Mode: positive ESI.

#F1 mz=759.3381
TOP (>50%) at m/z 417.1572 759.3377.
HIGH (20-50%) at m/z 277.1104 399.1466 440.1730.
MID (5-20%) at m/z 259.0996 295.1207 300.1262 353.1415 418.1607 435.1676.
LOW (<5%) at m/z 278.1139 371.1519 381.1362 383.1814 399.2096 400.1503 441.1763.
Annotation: No annotation. Eluted at 5.3 min.

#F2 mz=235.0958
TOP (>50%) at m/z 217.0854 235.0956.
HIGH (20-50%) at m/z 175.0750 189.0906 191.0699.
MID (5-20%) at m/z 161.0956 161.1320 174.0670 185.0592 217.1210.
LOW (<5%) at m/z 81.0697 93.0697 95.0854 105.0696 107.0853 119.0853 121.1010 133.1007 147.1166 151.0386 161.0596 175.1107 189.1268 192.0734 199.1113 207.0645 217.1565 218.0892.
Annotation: Peaks explained: 217.0854 C13H13O3+, 191.0699 C11H11O3+, 189.0906 C12H13O2+. Ion C13H15O4+, likely [M+H]+ of C13H14O4; structure open. Estimated probability 0.82. Eluted at 5.4 min.

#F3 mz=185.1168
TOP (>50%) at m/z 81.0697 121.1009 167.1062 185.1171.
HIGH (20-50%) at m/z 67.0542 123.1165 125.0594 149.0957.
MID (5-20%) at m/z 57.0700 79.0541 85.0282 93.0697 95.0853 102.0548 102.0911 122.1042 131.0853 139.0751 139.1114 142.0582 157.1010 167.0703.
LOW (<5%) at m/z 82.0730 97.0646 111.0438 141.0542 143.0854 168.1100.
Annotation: Assigned ions: 167.1062 C10H15O2+, 81.0697 C6H9+. Ion C10H17O3+, likely [M+H]+ of C10H16O3; structure open. Estimated probability 0.94. Eluted at 5.4 min.

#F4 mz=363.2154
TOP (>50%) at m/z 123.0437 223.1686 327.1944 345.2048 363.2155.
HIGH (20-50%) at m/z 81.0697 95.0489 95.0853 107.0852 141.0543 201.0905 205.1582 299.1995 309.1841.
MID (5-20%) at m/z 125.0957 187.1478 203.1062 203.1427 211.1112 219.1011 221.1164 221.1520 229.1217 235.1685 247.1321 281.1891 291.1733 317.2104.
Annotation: Ion C21H31O5+, likely [M+H]+ of C21H30O5; structure open. Class: Prenol lipids. Estimated probability 0.97. Eluted at 5.4 min.
Possible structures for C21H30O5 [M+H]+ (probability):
  Tricycloalternarene K, CC(CCCC(C)C1=CCC2(C)OC3=C(CC12)C(=O)CCC3O)C(=O)O: 0.08
  CC(CCCC(C)C1=CCC2(C)OC3=C(CC12)C(=O)C(O)CC3)C(=O)O: 0.04
  CC(C=O)=CCCC(C)C1=CCC(C)(O)C1CC1=C(O)CCC(O)C1=O: 0.03
  none of these: 0.85

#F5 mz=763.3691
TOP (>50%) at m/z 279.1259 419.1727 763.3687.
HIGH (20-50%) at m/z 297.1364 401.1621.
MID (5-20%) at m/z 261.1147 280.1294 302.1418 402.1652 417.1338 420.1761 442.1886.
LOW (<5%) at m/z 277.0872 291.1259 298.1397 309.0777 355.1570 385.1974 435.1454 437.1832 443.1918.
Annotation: Unknown. Eluted at 5.4 min.

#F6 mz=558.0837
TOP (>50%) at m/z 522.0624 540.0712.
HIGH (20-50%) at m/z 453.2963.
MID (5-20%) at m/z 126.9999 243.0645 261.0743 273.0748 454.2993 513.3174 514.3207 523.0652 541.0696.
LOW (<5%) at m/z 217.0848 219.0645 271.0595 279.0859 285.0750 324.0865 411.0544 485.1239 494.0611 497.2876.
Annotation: Unassigned. Eluted at 5.4 min.

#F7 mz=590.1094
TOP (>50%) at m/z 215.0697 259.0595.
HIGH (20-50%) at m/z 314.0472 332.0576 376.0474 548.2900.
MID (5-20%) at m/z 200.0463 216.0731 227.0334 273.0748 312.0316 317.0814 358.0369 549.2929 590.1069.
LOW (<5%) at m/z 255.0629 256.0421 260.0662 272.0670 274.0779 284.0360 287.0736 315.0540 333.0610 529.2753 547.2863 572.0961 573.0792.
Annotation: Not annotated. Eluted at 5.4 min.

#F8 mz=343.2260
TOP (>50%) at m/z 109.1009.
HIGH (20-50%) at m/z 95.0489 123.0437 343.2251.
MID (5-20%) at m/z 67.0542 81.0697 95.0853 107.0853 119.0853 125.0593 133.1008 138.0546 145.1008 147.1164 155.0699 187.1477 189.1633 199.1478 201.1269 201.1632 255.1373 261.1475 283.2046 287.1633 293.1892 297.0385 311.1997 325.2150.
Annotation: Ion formula C22H31O3+; adduct and structure open. Class: Prenol lipids. Estimated probability 1.00. Eluted at 5.4 min.

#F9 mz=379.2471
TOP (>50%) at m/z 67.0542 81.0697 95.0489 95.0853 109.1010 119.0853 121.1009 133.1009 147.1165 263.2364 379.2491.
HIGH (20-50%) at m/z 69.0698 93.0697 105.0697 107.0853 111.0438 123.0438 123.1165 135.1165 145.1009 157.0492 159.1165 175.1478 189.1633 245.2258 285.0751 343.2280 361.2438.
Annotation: Peaks explained: 147.1165 C11H15+, 133.1009 C10H13+, 119.0853 C9H11+, 109.1010 C8H13+, 95.0853 C7H11+, 81.0697 C6H9+. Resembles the [M+H]+ spectrum of Androstane-3,17-diol (CC12CCC3C(CCC4CC(O)CCC43C)C1CCC2O, m/z 293.2475); the precursor differs by +C3H2O3. Likely C22H34O5, observed as [M+H]+. The formula is firmer than the structure. Eluted at 5.5 min.

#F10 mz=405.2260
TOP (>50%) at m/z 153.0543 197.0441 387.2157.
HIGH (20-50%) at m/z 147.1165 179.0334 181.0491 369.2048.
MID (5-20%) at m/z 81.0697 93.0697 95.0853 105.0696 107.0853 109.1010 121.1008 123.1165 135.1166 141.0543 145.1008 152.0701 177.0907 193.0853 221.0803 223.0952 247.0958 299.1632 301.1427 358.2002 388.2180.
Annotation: Ion formula C23H33O6+; adduct and structure open. Estimated probability 0.94. Eluted at 5.5 min.

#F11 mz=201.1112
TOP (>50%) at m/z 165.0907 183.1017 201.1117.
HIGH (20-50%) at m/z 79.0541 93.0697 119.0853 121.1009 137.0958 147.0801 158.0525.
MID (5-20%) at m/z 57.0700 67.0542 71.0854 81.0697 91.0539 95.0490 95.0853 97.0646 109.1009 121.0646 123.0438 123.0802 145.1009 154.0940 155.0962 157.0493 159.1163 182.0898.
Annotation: Ion formula C10H17O4+; adduct and structure open. Estimated probability 1.00. Eluted at 5.5 min.

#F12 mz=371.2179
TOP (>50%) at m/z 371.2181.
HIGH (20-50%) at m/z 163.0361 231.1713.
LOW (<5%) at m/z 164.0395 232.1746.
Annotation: Fragment formulas: 231.1713 C14H24NaO+, 163.0361 C7H8NaO3+. Ion C21H32NaO4+, likely [M+Na]+ of C21H32O4; structure open. Estimated probability 0.91. Eluted at 5.5 min.
Possible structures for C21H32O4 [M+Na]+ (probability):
  ACTG toxin B, CC(C)=CCC=C(C)C1CCC(C)(O)C1CC1=C(O)CCC(O)C1=O: 0.06
  CC(C)=CCCC(C)C1(O)CCC2(C)OC3=C(CC21)C(=O)C(O)CC3: 0.06
  Tricycloalternarene I, CC(C)=CCCC(C)(O)C1CCC2(C)OC3=C(CC12)C(=O)C(O)CC3: 0.04
  none of these: 0.84

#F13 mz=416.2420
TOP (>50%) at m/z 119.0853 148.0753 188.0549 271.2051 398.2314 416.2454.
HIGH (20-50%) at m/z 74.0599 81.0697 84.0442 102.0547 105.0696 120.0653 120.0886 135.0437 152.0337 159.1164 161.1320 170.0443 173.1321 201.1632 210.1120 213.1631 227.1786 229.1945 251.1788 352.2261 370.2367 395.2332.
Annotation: No annotation. Eluted at 5.5 min.

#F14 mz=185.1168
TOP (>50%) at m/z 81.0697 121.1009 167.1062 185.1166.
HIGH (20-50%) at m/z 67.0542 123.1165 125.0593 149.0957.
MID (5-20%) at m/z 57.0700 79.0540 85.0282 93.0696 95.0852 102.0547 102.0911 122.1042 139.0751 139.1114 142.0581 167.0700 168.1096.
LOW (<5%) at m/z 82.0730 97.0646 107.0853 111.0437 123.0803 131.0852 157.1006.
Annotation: Main product ions: 167.1062 C10H15O2+, 123.1165 C9H15+, 81.0697 C6H9+, 67.0542 C5H7+. Ion C10H17O3+, likely [M+H]+ of C10H16O3; structure open. Estimated probability 0.94. Eluted at 5.6 min.

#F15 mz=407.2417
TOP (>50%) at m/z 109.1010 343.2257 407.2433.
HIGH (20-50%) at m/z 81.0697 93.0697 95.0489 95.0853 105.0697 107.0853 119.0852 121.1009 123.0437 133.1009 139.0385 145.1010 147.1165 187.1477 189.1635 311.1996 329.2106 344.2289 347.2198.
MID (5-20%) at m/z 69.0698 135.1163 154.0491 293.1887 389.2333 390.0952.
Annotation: Fragment formulas: 343.2257 C22H31O3+, 109.1010 C8H13+. Ion C23H35O6+, likely [M+H]+ of C23H34O6; structure open. Estimated probability 0.90. Eluted at 5.6 min.

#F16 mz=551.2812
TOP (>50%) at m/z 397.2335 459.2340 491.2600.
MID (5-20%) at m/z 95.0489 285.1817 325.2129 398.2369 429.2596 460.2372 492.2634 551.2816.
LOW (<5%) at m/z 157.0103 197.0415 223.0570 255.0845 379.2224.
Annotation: Ion C27H44NaO10+, likely [M+Na]+ of C27H44O10; structure open. Estimated probability 0.92. Eluted at 5.6 min.

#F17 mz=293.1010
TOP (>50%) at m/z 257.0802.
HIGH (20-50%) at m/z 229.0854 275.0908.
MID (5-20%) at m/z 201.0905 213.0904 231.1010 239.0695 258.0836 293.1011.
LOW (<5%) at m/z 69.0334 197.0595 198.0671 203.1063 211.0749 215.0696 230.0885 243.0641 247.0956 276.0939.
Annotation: The precursor loses H2O (water) to 275.0908, H4O2 (two waters) to 257.0802. [M+H]+ of Altenuene (C15H16O6); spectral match. COc1cc(O)c2c(c1)C1=CC(O)C(O)CC1(C)OC2=O. (Organoheterocyclic compounds / Benzopyrans). Eluted at 5.6 min.

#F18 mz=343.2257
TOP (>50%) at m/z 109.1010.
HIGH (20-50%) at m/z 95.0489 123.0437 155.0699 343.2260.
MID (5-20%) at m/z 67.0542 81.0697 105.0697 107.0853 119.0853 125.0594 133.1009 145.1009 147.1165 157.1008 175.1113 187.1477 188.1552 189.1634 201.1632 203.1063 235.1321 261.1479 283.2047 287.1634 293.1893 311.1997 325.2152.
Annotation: Fragments: 155.0699 C8H11O3+, 123.0437 C7H7O2+, 109.1010 C8H13+, 95.0489 C6H7O+. Ion formula C22H31O3+; adduct and structure open. Class: Prenol lipids. Estimated probability 1.00. Eluted at 5.6 min.

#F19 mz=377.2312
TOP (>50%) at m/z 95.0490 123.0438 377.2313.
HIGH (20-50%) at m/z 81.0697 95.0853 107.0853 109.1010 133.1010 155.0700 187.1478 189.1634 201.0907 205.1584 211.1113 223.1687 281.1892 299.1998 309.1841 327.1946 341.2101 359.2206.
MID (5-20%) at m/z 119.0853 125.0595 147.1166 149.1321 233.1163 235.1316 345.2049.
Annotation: Main product ions: 359.2206 C22H31O4+, 223.1687 C14H23O2+, 123.0438 C7H7O2+, 95.0490 C6H7O+. Ion formula C22H33O5+; adduct and structure open. Class: Prenol lipids. Estimated probability 1.00. Eluted at 5.6 min.

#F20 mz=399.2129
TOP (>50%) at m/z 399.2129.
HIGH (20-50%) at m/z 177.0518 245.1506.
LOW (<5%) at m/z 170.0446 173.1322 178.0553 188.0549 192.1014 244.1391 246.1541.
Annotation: Ion C22H32NaO5+, likely [M+Na]+ of C22H32O5; structure open. Estimated probability 0.98. Eluted at 5.6 min.

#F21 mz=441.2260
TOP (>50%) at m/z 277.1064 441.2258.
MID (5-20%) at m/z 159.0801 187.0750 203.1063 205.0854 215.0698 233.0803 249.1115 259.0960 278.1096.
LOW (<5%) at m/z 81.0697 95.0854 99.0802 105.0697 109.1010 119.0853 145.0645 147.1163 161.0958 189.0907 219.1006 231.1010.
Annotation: Ion formula C26H33O6+; adduct and structure open. Estimated probability 0.97. Eluted at 5.6 min.

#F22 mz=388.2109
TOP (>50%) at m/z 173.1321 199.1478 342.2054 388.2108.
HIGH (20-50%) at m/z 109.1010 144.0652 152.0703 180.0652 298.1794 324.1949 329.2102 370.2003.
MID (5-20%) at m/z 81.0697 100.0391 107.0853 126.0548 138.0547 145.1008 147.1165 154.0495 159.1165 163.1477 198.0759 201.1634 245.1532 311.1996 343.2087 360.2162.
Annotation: Ion formula C22H30NO5+; adduct and structure open. Estimated probability 1.00. Eluted at 5.6 min.

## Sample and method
Sample origin: Alternaria
MS platform: Q Exactive
Study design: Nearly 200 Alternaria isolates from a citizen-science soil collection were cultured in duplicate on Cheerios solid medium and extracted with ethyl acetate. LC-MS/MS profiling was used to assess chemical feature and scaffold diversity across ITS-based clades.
Time: 3 weeks
Material: fungal culture extract
Method: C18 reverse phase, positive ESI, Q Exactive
Extract: ethyl acetate
Study: Chemical and Genetic Fungal Diversity
Keywords: LCMS, ALTERNARIA
